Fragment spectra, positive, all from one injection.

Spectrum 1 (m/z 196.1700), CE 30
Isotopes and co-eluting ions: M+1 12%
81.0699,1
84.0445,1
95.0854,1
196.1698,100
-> The ion is C12H22NO+. (p = 1.00). It comes off at 773 s.
Assigned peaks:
  m/z 196.1698 C12H22NO+ precursor
  m/z 95.0854 C7H11+ (C5H11NO lost)
  m/z 84.0445 C4H6NO+ (C8H16 lost)
  m/z 81.0699 C6H9+ (C6H13NO lost)

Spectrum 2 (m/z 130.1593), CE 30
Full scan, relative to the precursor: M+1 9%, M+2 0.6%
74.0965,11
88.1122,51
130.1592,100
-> The ion is C8H20N+. (p = 1.00). It comes off at 774 s.
Assigned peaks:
  m/z 130.1592 C8H20N+ precursor
  m/z 88.1122 C5H14N+ (C3H6 lost)
  m/z 74.0965 C4H12N+ (C4H8 lost)

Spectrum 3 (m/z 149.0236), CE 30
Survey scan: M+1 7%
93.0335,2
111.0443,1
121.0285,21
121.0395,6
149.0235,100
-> The ion is C8H5O3+. (p = 1.00). It comes off at 775 s.
Assigned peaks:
  m/z 149.0235 C8H5O3+ precursor
  m/z 121.0285 C7H5O2+ (CO lost)
  m/z 93.0335 C6H5O+ (C2O2 lost)

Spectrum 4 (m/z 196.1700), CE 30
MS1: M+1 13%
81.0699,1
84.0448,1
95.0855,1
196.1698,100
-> The ion is C12H22NO+. (p = 1.00). It comes off at 776 s.
Assigned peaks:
  m/z 196.1698 C12H22NO+ precursor
  m/z 95.0855 C7H11+ (C5H11NO lost)
  m/z 84.0448 C4H6NO+ (C8H16 lost)
  m/z 81.0699 C6H9+ (C6H13NO lost)

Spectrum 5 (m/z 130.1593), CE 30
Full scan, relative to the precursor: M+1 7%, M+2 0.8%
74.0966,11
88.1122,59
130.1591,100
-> The ion is C8H20N+. (p = 1.00). It comes off at 777 s.
Assigned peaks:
  m/z 130.1591 C8H20N+ precursor
  m/z 88.1122 C5H14N+ (C3H6 lost)
  m/z 74.0966 C4H12N+ (C4H8 lost)

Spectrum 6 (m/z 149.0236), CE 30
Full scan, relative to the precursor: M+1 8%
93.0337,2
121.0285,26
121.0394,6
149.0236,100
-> The ion is C8H5O3+. Possibly formed in the source. (p = 1.00). It comes off at 778 s.
Assigned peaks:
  m/z 149.0236 C8H5O3+ precursor
  m/z 121.0285 C7H5O2+ (CO lost)
  m/z 93.0337 C6H5O+ (C2O2 lost)

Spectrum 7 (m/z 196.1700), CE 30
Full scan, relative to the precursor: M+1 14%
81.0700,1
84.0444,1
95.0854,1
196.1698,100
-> The ion is C12H22NO+. (p = 1.00). It comes off at 778 s.
Assigned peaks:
  m/z 196.1698 C12H22NO+ precursor
  m/z 95.0854 C7H11+ (C5H11NO lost)
  m/z 84.0444 C4H6NO+ (C8H16 lost)
  m/z 81.0700 C6H9+ (C6H13NO lost)

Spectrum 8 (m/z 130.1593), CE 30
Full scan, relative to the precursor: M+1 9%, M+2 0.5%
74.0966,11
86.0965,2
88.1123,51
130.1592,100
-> The ion is C8H20N+. (p = 1.00). It comes off at 779 s.
Assigned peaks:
  m/z 130.1592 C8H20N+ precursor
  m/z 88.1123 C5H14N+ (C3H6 lost)
  m/z 74.0966 C4H12N+ (C4H8 lost)

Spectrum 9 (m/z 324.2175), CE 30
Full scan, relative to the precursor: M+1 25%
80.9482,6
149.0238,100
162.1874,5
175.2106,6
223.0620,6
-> The ion is C18H30NO4+. (p = 0.92). It comes off at 779 s.
Chance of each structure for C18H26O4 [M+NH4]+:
  Dipentyl phthalate, CCCCCOC(=O)c1ccccc1C(=O)OCCCCC: 11%
  something else: 89%
Assigned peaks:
  m/z 149.0238 C8H5O3+ (C10H25NO lost)

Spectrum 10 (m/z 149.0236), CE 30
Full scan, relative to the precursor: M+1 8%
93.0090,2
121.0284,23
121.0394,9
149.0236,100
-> The ion is C8H5O3+. (p = 0.98). It comes off at 780 s.
Assigned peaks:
  m/z 149.0236 C8H5O3+ precursor
  m/z 121.0284 C7H5O2+ (CO lost)

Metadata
Sample origin: Arabidopsis thaliana
Mass spectrometer: Thermo Q Exactive HF hybrid Orbitrap
Sample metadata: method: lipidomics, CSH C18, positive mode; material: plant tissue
Data set: Arabidopsis Nit1 knockout metabolomics
Repository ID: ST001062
